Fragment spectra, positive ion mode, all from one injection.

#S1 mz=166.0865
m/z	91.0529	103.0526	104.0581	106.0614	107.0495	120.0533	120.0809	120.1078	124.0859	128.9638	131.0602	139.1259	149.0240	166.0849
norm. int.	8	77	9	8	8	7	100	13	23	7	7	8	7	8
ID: C9H12NO2+; most likely C9H11NO2 as [M+H]+. No structure assigned. RT = 0.7 min.
Peak assignments: 91.0529 C7H7+; 103.0526 C8H7+; 107.0495 C7H7O+; 120.0809 C8H10N+; 166.0849 precursor

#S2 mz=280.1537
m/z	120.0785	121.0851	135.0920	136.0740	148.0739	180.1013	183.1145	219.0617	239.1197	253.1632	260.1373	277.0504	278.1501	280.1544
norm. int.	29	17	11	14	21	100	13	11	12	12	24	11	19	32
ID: The ion is C15H22NO4+. RT = 3.2 min.
Peak assignments: 121.0851 C5H13O3+; 136.0740 C8H10NO+; 148.0739 C9H10NO+; 180.1013 C10H14NO2+

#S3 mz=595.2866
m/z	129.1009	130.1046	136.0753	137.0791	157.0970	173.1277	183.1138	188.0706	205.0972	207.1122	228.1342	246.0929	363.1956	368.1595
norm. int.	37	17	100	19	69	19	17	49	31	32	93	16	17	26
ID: C30H39N6O7+; most likely C30H38N6O7 as [M+H]+. No structure assigned. Likely class: Polypeptides. RT = 3.4 min.
Peak assignments: 129.1009 C6H13N2O+; 136.0753 C8H10NO+; 157.0970 C7H13N2O2+; 173.1277 C8H17N2O2+; 188.0706 C11H10NO2+; 205.0972 C11H13N2O2+; 207.1122 C11H15N2O2+; 228.1342 C10H18N3O3+; 368.1595 C20H22N3O4+

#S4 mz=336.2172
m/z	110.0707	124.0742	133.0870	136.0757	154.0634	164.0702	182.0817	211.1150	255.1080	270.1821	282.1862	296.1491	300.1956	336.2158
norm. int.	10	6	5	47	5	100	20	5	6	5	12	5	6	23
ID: C19H30NO4+; most likely C19H29NO4 as [M+H]+. No structure assigned. RT = 3.5 min.
Peak assignments: 124.0742 C7H10NO+; 136.0757 C8H10NO+; 154.0634 C11H8N+; 164.0702 C9H10NO2+; 182.0817 C9H12NO3+; 282.1862 C19H24NO+; 300.1956 C19H26NO2+; 336.2158 precursor
Structure candidates for C19H29NO4 [M+H]+, most likely first: 2-(decanoylamino)-3-hydroxy-3-phenylpropanoic acid, CCCCCCCCCC(=O)NC(C(=O)O)C(O)c1ccccc1 (35%); none of these (65%)

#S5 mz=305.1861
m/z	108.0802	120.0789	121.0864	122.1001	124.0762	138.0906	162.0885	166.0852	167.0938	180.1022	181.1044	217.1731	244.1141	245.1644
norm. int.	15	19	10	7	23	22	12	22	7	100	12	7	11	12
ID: The ion is C17H25N2O3+. RT = 3.6 min.
Peak assignments: 108.0802 C7H10N+; 121.0864 C5H13O3+; 124.0762 C7H10NO+; 138.0906 C8H12NO+; 166.0852 C9H12NO2+; 180.1022 C10H14NO2+; 245.1644 C15H21N2O+

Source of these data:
Source: Homo sapiens
Acquired on: maXis
Study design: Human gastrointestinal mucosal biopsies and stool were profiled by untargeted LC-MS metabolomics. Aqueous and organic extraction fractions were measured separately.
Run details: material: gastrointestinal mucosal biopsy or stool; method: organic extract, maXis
Study: Human dataset
Tags: Human, Gastrointestinal tract
